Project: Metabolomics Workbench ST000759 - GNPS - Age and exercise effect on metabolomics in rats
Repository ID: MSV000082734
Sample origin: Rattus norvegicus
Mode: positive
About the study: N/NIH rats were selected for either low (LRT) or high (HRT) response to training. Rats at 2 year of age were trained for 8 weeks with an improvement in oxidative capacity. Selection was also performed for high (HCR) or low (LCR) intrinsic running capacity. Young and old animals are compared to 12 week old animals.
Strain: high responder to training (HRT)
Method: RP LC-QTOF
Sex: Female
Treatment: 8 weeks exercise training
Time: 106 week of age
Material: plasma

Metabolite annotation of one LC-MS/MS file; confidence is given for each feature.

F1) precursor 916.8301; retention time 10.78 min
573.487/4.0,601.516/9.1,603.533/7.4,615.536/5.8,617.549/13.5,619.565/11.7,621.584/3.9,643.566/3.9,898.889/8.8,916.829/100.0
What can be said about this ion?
The ion is C58H110NO6+. Likely class: Glycerolipids.
Assigned peaks: 916.829 C58H110NO6+ (precursor) | 643.566 C42H75O4+ | 621.584 C40H77O4+ | 619.565 C40H75O4+ | 617.549 C40H73O4+ | 615.536 C40H71O4+ | 603.533 C39H71O4+ | 573.487 C37H65O4+

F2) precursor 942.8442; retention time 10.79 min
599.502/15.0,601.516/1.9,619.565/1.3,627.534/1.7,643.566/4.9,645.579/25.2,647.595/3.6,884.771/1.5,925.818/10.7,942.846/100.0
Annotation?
Lipid: TG 57:4 (C60H108O6, [M+NH4]+).
Assigned peaks: 942.846 C60H112NO6+ (precursor) | 925.818 C60H109O6+ loss of NH3 | 884.771 C56H102NO6+ loss of C4H10 | 647.595 C42H79O4+ | 645.579 C42H77O4+ | 643.566 C42H75O4+ | 627.534 C41H71O4+ | 619.565 C40H75O4+ | 599.502 C39H67O4+

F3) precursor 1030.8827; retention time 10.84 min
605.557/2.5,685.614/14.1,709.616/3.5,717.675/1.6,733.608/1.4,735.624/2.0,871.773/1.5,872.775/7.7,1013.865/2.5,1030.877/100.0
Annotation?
The ion is C67H116NO6+. Likely class: Glycerolipids.
Assigned peaks: 1030.877 C67H116NO6+ (precursor) | 872.775 C55H102NO6+ | 871.773 C56H103O6+ | 717.675 C47H89O4+ | 709.616 C47H81O4+ | 685.614 C45H81O4+ | 605.557 C42H71NO+•

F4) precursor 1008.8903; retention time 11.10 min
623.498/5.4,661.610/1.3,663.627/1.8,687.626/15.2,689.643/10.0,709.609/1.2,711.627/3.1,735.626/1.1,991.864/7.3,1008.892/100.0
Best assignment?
[M+NH4]+ of TG 62:6, C65H114O6 (rule-based lipid annotation).
Assigned peaks: 1008.892 C65H118NO6+ (precursor) | 991.864 C65H115O6+ loss of NH3 | 735.626 C49H83O4+ | 711.627 C47H83O4+ | 709.609 C47H81O4+ | 689.643 C45H85O4+ | 687.626 C45H83O4+ | 663.627 C43H83O4+ | 661.610 C43H81O4+

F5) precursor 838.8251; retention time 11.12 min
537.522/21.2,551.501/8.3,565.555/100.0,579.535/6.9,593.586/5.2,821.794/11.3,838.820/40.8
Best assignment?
Best ion formula, uncertain: C53H108NO5+.
Assigned peaks: 838.820 C53H108NO5+ (precursor) | 821.794 C53H105O5+ loss of NH3 | 593.586 C39H77O3+ | 565.555 C37H73O3+ | 537.522 C35H69O3+

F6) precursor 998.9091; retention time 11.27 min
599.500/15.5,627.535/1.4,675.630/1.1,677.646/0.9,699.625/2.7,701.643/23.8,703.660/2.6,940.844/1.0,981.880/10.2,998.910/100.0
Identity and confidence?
Lipid: TG 61:4 (C64H116O6, [M+NH4]+).
Assigned peaks: 998.910 C64H120NO6+ (precursor) | 981.880 C64H117O6+ loss of NH3 | 703.660 C46H87O4+ | 701.643 C46H85O4+ | 699.625 C46H83O4+ | 675.630 C44H83O4+ | 627.535 C41H71O4+ | 599.500 C39H67O4+

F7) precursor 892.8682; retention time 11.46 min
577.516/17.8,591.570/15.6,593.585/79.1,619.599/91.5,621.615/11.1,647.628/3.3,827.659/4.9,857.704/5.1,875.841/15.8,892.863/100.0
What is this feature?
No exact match. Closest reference: TG O-58:2 ([M+NH4]+ 946.9161), shifted by -54.0470 (-C4H6). (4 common, 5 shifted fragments) Ion C57H114NO5+, neutral C57H110O5. The link is tentative.
Assigned peaks: 892.863 C57H114NO5+ (precursor) | 619.599 C41H79O3+ | 591.570 C39H75O3+

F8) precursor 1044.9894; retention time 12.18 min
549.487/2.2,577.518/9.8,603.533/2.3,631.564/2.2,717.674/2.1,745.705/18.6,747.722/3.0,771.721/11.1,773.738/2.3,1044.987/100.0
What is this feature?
Best ion formula, uncertain: C67H130NO6+.
Assigned peaks: 1044.987 C67H130NO6+ (precursor) | 773.738 C51H97O4+ | 771.721 C51H95O4+ | 747.722 C49H95O4+ | 745.705 C49H93O4+ | 717.674 C47H89O4+ | 631.564 C41H75O4+ | 603.533 C39H71O4+ | 577.518 C37H69O4+
